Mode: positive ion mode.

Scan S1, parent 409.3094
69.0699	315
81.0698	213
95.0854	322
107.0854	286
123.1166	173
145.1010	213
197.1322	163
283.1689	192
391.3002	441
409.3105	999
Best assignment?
Formula only (level 4): ion C28H41O2+; adduct uncertain. Retention time: 4.9 min.
Peak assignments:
409.3105 = precursor
391.3002 = C28H39O+ loss of H2O
283.1689 = C19H23O2+
197.1322 = C15H17+
145.1010 = C11H13+
123.1166 = C9H15+
107.0854 = C8H11+
95.0854 = C7H11+
81.0698 = C6H9+
69.0699 = C5H9+

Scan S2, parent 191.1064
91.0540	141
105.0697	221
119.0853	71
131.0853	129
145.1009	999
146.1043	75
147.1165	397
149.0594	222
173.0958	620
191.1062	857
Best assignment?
Ion formula C12H15O2+; adduct and structure open. Class: Benzofurans. Retention time: 4.9 min.
Peak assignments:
191.1062 = precursor
173.0958 = C12H13O+ loss of H2O
149.0594 = C9H9O2+ loss of C3H6
147.1165 = C11H15+ loss of CO2
145.1009 = C11H13+ loss of CH2O2
131.0853 = C10H11+ loss of C2H4O2
119.0853 = C9H11+ loss of C3H4O2
105.0697 = C8H9+ loss of C4H6O2
91.0540 = C7H7+

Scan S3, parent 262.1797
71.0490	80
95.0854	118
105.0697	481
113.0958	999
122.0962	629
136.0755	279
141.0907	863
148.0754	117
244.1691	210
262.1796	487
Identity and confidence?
Ion formula C16H24NO2+; adduct and structure open. Retention time: 4.9 min.
Peak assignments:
262.1796 = precursor
244.1691 = C16H22NO+ loss of H2O
148.0754 = C9H10NO+
141.0907 = C8H13O2+
136.0755 = C8H10NO+
122.0962 = C8H12N+
113.0958 = C7H13O+
105.0697 = C8H9+
95.0854 = C7H11+
71.0490 = C4H7O+

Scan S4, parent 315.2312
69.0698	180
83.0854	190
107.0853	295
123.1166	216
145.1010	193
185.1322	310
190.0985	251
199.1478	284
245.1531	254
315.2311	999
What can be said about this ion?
Ion formula C21H31O2+; adduct and structure open. Retention time: 4.9 min.
Peak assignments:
315.2311 = precursor
245.1531 = C16H21O2+ loss of C5H10
199.1478 = C15H19+
190.0985 = C12H14O2+•
185.1322 = C14H17+
145.1010 = C11H13+
123.1166 = C9H15+
107.0853 = C8H11+
83.0854 = C6H11+
69.0698 = C5H9+

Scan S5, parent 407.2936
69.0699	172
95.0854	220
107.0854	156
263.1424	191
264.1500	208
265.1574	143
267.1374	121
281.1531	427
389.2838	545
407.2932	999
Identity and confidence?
Tentative composition C28H39O2+. Retention time: 4.9 min.
Peak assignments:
407.2932 = precursor
389.2838 = C28H37O+ loss of H2O
281.1531 = C19H21O2+
267.1374 = C18H19O2+
265.1574 = C19H21O+
264.1500 = C19H20O+•
263.1424 = C19H19O+
107.0854 = C8H11+
95.0854 = C7H11+
69.0699 = C5H9+

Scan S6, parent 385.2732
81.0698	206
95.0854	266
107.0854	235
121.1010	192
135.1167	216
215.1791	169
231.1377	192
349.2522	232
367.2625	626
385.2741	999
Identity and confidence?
Ion formula C25H37O3+; adduct and structure open. Retention time: 4.9 min.
Peak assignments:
385.2741 = precursor
367.2625 = C25H35O2+ loss of H2O
349.2522 = C25H33O+ loss of 2 H2O
231.1377 = C15H19O2+
215.1791 = C16H23+
135.1167 = C10H15+
121.1010 = C9H13+
107.0854 = C8H11+
95.0854 = C7H11+
81.0698 = C6H9+

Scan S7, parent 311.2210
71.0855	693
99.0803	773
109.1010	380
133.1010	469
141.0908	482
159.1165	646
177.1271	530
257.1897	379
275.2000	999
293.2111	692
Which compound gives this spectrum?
Ion formula C18H31O4+; adduct and structure open. Retention time: 5.0 min.
Peak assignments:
293.2111 = C18H29O3+ loss of H2O
275.2000 = C18H27O2+ loss of 2 H2O
257.1897 = C18H25O+ loss of 3 H2O
177.1271 = C12H17O+
159.1165 = C12H15+
141.0908 = C8H13O2+
133.1010 = C10H13+
109.1010 = C8H13+
99.0803 = C6H11O+
71.0855 = C5H11+

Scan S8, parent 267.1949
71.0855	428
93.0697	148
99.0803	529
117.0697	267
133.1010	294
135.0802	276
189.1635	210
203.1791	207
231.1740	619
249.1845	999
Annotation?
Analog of FA 18:2;O; mass difference -30.0470, -C2H6. So [M+H]+ of C16H26O3. The formula is firmer than the structure. Retention time: 5.0 min.
Peak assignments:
249.1845 = C16H25O2+ loss of H2O
231.1740 = C16H23O+ loss of 2 H2O
203.1791 = C15H23+ loss of CH2O2 + H2O
135.0802 = C9H11O+
133.1010 = C10H13+
117.0697 = C9H9+
99.0803 = C6H11O+
93.0697 = C7H9+

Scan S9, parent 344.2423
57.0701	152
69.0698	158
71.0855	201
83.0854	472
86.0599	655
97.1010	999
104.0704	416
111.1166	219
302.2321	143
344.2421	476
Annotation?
Likely formula C18H33NO5 ([M+H]+, ion C18H34NO5+). Class: Carboxylic acids and derivatives. Retention time: 5.0 min.
Peak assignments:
344.2421 = precursor
302.2321 = C16H32NO4+ loss of C2H2O
111.1166 = C8H15+
104.0704 = C4H10NO2+
97.1010 = C7H13+
86.0599 = C4H8NO+
83.0854 = C6H11+
71.0855 = C5H11+
69.0698 = C5H9+
57.0701 = C4H9+

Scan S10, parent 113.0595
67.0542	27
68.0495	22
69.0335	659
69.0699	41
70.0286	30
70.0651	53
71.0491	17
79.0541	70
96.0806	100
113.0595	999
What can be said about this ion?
Ion formula C6H9O2+; adduct and structure open. Retention time: 5.0 min.
Chance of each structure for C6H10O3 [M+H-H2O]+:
(Hydroxyethyl)methacrylate, C=C(C)C(=O)OCCO (39%)
none of these (61%)
Peak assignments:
113.0595 = precursor
69.0699 = C5H9+ loss of CO2
69.0335 = C4H5O+ loss of C2H4O
67.0542 = C5H7+ loss of CH2O2

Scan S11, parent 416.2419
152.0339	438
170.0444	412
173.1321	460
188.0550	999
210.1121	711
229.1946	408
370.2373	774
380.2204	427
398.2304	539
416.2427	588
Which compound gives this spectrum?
Likely formula C24H33NO5 ([M+H]+, ion C24H34NO5+). Retention time: 5.0 min.
Peak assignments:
416.2427 = precursor
380.2204 = C24H30NO3+ loss of 2 H2O
370.2373 = C23H32NO3+ loss of CH2O2
229.1946 = C17H25+
210.1121 = C11H16NO3+
188.0550 = C7H10NO5+
173.1321 = C13H17+
170.0444 = C7H8NO4+
152.0339 = C7H6NO3+

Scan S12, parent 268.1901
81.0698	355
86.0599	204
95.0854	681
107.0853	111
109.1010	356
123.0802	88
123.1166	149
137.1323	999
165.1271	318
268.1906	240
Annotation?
Ion formula C15H26NO3+; adduct and structure open. Retention time: 5.1 min.
Peak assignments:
268.1906 = precursor
165.1271 = C11H17O+
137.1323 = C10H17+
123.1166 = C9H15+
123.0802 = C8H11O+
109.1010 = C8H13+
107.0853 = C8H11+
95.0854 = C7H11+
86.0599 = C4H8NO+
81.0698 = C6H9+

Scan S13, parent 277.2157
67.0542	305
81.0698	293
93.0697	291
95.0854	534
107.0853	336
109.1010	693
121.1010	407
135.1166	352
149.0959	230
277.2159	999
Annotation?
Ion formula C18H29O2+; adduct and structure open. Class: Fatty Acyls. Retention time: 5.1 min.
Peak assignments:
277.2159 = precursor
149.0959 = C10H13O+
135.1166 = C10H15+
121.1010 = C9H13+
109.1010 = C8H13+
107.0853 = C8H11+
95.0854 = C7H11+
93.0697 = C7H9+
81.0698 = C6H9+
67.0542 = C5H7+

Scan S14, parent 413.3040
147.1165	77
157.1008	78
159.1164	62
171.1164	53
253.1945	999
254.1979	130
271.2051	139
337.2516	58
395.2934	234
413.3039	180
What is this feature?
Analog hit: diosgenin | CC1CCC2(OC1)OC1CC3C4CC=C5CC(O)CCC5(C)C4CCC3(C)C1C2C | [M+H-H2O]+ | delta +15.9949 | +O. Ion formula C27H41O3+. Treat the relationship as a lead only. Retention time: 5.1 min.
Peak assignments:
413.3039 = precursor
395.2934 = C27H39O2+ loss of H2O
271.2051 = C19H27O+
253.1945 = C19H25+
171.1164 = C13H15+
159.1164 = C12H15+
157.1008 = C12H13+
147.1165 = C11H15+

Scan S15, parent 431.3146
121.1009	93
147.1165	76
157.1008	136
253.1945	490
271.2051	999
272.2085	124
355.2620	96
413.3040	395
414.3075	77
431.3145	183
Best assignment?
Ion formula C27H43O4+; adduct and structure open. Class: Steroids and steroid derivatives. Retention time: 5.1 min.
Peak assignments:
431.3145 = precursor
413.3040 = C27H41O3+ loss of H2O
355.2620 = C24H35O2+ loss of C3H8O2
271.2051 = C19H27O+
253.1945 = C19H25+
157.1008 = C12H13+
147.1165 = C11H15+
121.1009 = C9H13+

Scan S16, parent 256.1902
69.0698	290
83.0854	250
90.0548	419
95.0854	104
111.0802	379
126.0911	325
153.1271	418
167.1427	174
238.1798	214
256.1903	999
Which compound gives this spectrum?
Ion formula C14H26NO3+; adduct and structure open. Retention time: 5.1 min.
Peak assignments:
256.1903 = precursor
238.1798 = C14H24NO2+ loss of H2O
167.1427 = C11H19O+ loss of C3H7NO2
153.1271 = C10H17O+
126.0911 = C7H12NO+
111.0802 = C7H11O+
95.0854 = C7H11+
90.0548 = C3H8NO2+
83.0854 = C6H11+
69.0698 = C5H9+

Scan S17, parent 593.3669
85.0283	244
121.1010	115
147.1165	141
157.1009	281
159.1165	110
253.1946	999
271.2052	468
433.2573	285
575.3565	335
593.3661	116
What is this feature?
Ion formula C33H53O9+; adduct and structure open. Class: Steroids and steroid derivatives. Retention time: 5.1 min.
Peak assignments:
593.3661 = precursor
575.3565 = C33H51O8+ loss of H2O
433.2573 = C25H37O6+
271.2052 = C19H27O+
253.1946 = C19H25+
159.1165 = C12H15+
157.1009 = C12H13+
147.1165 = C11H15+
121.1010 = C9H13+
85.0283 = C4H5O2+

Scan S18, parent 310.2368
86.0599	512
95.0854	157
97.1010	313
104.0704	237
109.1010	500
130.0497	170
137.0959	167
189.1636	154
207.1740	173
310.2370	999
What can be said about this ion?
Ion formula C18H32NO3+; adduct and structure open. Retention time: 5.1 min.
Peak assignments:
310.2370 = precursor
207.1740 = C14H23O+
189.1636 = C14H21+
137.0959 = C9H13O+
130.0497 = C5H8NO3+
109.1010 = C8H13+
104.0704 = C4H10NO2+
97.1010 = C7H13+
95.0854 = C7H11+
86.0599 = C4H8NO+

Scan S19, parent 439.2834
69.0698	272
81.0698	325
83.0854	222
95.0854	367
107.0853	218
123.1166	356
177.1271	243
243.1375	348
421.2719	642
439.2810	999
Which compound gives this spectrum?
Ion formula C28H39O4+; adduct and structure open. Retention time: 5.1 min.
Peak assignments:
439.2810 = precursor
421.2719 = C28H37O3+ loss of H2O
243.1375 = C16H19O2+
177.1271 = C12H17O+
123.1166 = C9H15+
107.0853 = C8H11+
95.0854 = C7H11+
83.0854 = C6H11+
81.0698 = C6H9+
69.0698 = C5H9+

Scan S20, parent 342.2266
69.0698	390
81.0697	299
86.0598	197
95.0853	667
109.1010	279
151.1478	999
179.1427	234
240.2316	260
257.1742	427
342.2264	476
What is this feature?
Ion formula C18H32NO5+; adduct and structure open. Retention time: 5.1 min.
Peak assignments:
342.2264 = precursor
257.1742 = C14H25O4+ loss of C4H7NO
240.2316 = C15H30NO+
179.1427 = C12H19O+
151.1478 = C11H19+
109.1010 = C8H13+
95.0853 = C7H11+
86.0598 = C4H8NO+
81.0697 = C6H9+
69.0698 = C5H9+

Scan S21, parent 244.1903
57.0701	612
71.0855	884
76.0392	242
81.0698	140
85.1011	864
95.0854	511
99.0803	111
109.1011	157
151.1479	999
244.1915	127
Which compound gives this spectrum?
Ion formula C13H26NO3+; adduct and structure open. Class: Carboxylic acids and derivatives. Retention time: 5.2 min.
Peak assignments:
244.1915 = precursor
151.1479 = C11H19+ loss of C2H7NO3
109.1011 = C8H13+
99.0803 = C6H11O+
95.0854 = C7H11+
85.1011 = C6H13+
81.0698 = C6H9+
76.0392 = C2H6NO2+
71.0855 = C5H11+
57.0701 = C4H9+

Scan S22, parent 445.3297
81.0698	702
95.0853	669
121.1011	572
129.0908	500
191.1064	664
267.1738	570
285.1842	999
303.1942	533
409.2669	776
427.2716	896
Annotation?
Ion formula C28H45O4+; adduct and structure open. Retention time: 5.2 min.
Peak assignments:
303.1942 = C19H27O3+
285.1842 = C19H25O2+
191.1064 = C12H15O2+
129.0908 = C7H13O2+
121.1011 = C9H13+
95.0853 = C7H11+
81.0698 = C6H9+

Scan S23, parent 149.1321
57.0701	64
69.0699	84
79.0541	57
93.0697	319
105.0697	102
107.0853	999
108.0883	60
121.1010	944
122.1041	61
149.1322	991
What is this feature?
Ion formula C11H17+; adduct and structure open. Retention time: 5.2 min.
Peak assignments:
149.1322 = precursor
121.1010 = C9H13+ loss of C2H4
107.0853 = C8H11+ loss of C3H6
105.0697 = C8H9+ loss of C3H8
93.0697 = C7H9+ loss of C4H8
79.0541 = C6H7+ loss of C5H10
69.0699 = C5H9+ loss of C6H8
57.0701 = C4H9+ loss of C7H8

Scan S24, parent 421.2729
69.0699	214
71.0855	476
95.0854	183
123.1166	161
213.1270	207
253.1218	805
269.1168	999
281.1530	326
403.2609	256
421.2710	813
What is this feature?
Ion formula C28H37O3+; adduct and structure open. Retention time: 5.3 min.
Peak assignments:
421.2710 = precursor
281.1530 = C19H21O2+
269.1168 = C17H17O3+
253.1218 = C17H17O2+
213.1270 = C15H17O+
123.1166 = C9H15+
95.0854 = C7H11+
71.0855 = C5H11+
69.0699 = C5H9+

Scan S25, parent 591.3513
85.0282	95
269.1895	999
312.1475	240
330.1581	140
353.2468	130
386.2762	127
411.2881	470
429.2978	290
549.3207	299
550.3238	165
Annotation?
Likely formula C33H50O9 ([M+H]+, ion C33H51O9+). Class: Steroids and steroid derivatives. Retention time: 5.3 min.
Peak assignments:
429.2978 = C27H41O4+
411.2881 = C27H39O3+
353.2468 = C24H33O2+
269.1895 = C19H25O+
85.0282 = C4H5O2+

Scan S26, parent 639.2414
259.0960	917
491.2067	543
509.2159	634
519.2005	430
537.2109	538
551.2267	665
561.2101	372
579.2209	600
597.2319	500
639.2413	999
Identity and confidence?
[M+H]+ of C34H38O12; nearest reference CC(=O)OC1(C)C(=O)C2=COC3(C=C2C(=C2C(=O)C(C)(OC(C)=O)C(=O)C4=COC5(CCCC(C)O5)CC42)C1=O)CCCC(C)O3, or a close isomer. Retention time: 5.3 min.
Peak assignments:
639.2413 = precursor
597.2319 = C32H37O11+ loss of C2H2O
579.2209 = C32H35O10+ loss of C2H4O2
561.2101 = C32H33O9+ loss of C2H6O3
551.2267 = C31H35O9+ loss of C3H4O3
537.2109 = C30H33O9+
519.2005 = C30H31O8+
509.2159 = C29H33O8+
491.2067 = C29H31O7+
259.0960 = C15H15O4+

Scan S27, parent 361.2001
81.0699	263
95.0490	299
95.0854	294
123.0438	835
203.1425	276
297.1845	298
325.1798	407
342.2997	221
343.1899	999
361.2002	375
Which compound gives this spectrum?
Ion formula C21H29O5+; adduct and structure open. Class: Prenol lipids. Retention time: 5.3 min.
Peak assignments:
361.2002 = precursor
343.1899 = C21H27O4+ loss of H2O
325.1798 = C21H25O3+ loss of 2 H2O
297.1845 = C20H25O2+ loss of CH2O2 + H2O
203.1425 = C14H19O+
123.0438 = C7H7O2+
95.0854 = C7H11+
95.0490 = C6H7O+
81.0699 = C6H9+

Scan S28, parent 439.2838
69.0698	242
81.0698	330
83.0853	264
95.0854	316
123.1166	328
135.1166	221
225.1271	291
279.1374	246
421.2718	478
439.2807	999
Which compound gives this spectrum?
Unassigned. Retention time: 5.3 min.

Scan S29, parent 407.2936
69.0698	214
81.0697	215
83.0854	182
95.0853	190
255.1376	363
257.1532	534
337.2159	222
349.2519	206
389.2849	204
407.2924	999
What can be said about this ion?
Tentative composition C28H39O2+. Retention time: 5.4 min.
Peak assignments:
407.2924 = precursor
349.2519 = C25H33O+ loss of C3H6O
337.2159 = C23H29O2+ loss of C5H10
257.1532 = C17H21O2+
255.1376 = C17H19O2+
95.0853 = C7H11+
83.0854 = C6H11+
81.0697 = C6H9+
69.0698 = C5H9+

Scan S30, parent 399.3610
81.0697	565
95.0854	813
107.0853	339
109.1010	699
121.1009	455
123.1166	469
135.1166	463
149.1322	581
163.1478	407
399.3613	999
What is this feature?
Ion formula C28H47O+; adduct and structure open. Retention time: 5.4 min.
Peak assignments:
399.3613 = precursor
163.1478 = C12H19+
149.1322 = C11H17+
135.1166 = C10H15+
123.1166 = C9H15+
121.1009 = C9H13+
109.1010 = C8H13+
107.0853 = C8H11+
95.0854 = C7H11+
81.0697 = C6H9+

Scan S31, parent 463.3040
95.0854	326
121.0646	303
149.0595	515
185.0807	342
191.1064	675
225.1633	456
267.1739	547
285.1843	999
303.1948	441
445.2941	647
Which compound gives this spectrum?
Ion formula C27H43O6+; adduct and structure open. Class: Steroids and steroid derivatives. Retention time: 5.4 min.
Peak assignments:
445.2941 = C27H41O5+ loss of H2O
303.1948 = C19H27O3+
285.1843 = C19H25O2+
225.1633 = C17H21+
191.1064 = C12H15O2+
185.0807 = C9H13O4+
149.0595 = C9H9O2+
121.0646 = C8H9O+
95.0854 = C7H11+

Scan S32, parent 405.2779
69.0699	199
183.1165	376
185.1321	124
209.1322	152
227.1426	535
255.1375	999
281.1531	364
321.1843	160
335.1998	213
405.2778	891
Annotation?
Tentative composition C28H37O2+. Retention time: 5.4 min.
Peak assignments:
405.2778 = precursor
335.1998 = C23H27O2+ loss of C5H10
321.1843 = C22H25O2+ loss of C6H12
281.1531 = C19H21O2+
255.1375 = C17H19O2+
227.1426 = C16H19O+
209.1322 = C16H17+
185.1321 = C14H17+
183.1165 = C14H15+
69.0699 = C5H9+

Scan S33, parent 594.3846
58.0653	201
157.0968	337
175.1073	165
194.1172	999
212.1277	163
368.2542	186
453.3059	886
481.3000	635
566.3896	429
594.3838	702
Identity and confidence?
Likely formula C30H51N5O7 ([M+H]+, ion C30H52N5O7+). Retention time: 5.4 min.
Chance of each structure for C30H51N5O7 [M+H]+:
Destruxin B, CCC(C)C1N=C(O)C2CCCN2C(=O)C(CC(C)C)OC(=O)CCN=C(O)C(C)N(C)C(=O)C(C(C)C)N(C)C1=O (11%)
Bursaphelocide-B, CCC(C)C1N=C(O)C2CCCN2C(=O)C(C(C)CC)OC(=O)CCN=C(O)C(C)N(C)C(=O)C(C(C)C)N(C)C1=O (4%)
none of these (85%)
Peak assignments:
594.3838 = precursor
566.3896 = C29H52N5O6+ loss of CO
481.3000 = C24H41N4O6+
453.3059 = C23H41N4O5+
368.2542 = C19H34N3O4+
212.1277 = C11H18NO3+
194.1172 = C11H16NO2+
175.1073 = C7H15N2O3+
157.0968 = C7H13N2O2+
58.0653 = C3H8N+

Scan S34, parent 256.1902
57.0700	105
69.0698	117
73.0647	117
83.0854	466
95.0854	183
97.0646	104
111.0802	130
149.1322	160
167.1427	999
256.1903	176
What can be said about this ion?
Ion formula C14H26NO3+; adduct and structure open. Retention time: 5.4 min.
Peak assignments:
256.1903 = precursor
167.1427 = C11H19O+ loss of C3H7NO2
149.1322 = C11H17+
111.0802 = C7H11O+
97.0646 = C6H9O+
95.0854 = C7H11+
83.0854 = C6H11+
73.0647 = C4H9O+
69.0698 = C5H9+
57.0700 = C4H9+

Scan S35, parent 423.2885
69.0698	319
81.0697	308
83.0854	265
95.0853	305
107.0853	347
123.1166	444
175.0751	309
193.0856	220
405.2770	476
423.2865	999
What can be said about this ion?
Ion formula C28H39O3+; adduct and structure open. Retention time: 5.5 min.
Peak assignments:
423.2865 = precursor
405.2770 = C28H37O2+ loss of H2O
193.0856 = C11H13O3+
175.0751 = C11H11O2+
123.1166 = C9H15+
107.0853 = C8H11+
95.0853 = C7H11+
83.0854 = C6H11+
81.0697 = C6H9+
69.0698 = C5H9+

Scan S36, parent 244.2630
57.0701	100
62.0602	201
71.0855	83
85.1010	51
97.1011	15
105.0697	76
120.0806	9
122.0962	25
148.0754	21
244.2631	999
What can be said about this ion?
Likely formula C15H33NO ([M+H]+, ion C15H34NO+). Retention time: 5.5 min.
Chance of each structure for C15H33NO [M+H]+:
2-(tridecan-2-ylamino)ethanol, CCCCCCCCCCCC(C)NCCO (15%)
none of these (85%)
Peak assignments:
244.2631 = precursor
97.1011 = C7H13+
85.1010 = C6H13+
71.0855 = C5H11+
62.0602 = C2H8NO+
57.0701 = C4H9+

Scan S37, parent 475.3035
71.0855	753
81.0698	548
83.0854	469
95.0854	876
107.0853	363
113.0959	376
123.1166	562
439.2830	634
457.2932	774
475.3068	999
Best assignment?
Ion formula C28H43O6+; adduct and structure open. Retention time: 5.5 min.
Peak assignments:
475.3068 = precursor
457.2932 = C28H41O5+ loss of H2O
439.2830 = C28H39O4+ loss of 2 H2O
123.1166 = C9H15+
113.0959 = C7H13O+
107.0853 = C8H11+
95.0854 = C7H11+
83.0854 = C6H11+
81.0698 = C6H9+
71.0855 = C5H11+

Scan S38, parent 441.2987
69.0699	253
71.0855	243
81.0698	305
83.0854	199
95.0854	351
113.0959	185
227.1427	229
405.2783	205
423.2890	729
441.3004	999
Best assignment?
Ion formula C28H41O4+; adduct and structure open. Retention time: 5.5 min.
Peak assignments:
441.3004 = precursor
423.2890 = C28H39O3+ loss of H2O
405.2783 = C28H37O2+ loss of 2 H2O
227.1427 = C16H19O+
113.0959 = C7H13O+
95.0854 = C7H11+
83.0854 = C6H11+
81.0698 = C6H9+
71.0855 = C5H11+
69.0699 = C5H9+

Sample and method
Species: Alternaria
Mass spectrometer: Q Exactive
Time: 3 weeks
Material: fungal culture extract
Method: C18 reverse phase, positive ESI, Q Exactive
Extract: ethyl acetate
Project: Chemical and Genetic Fungal Diversity
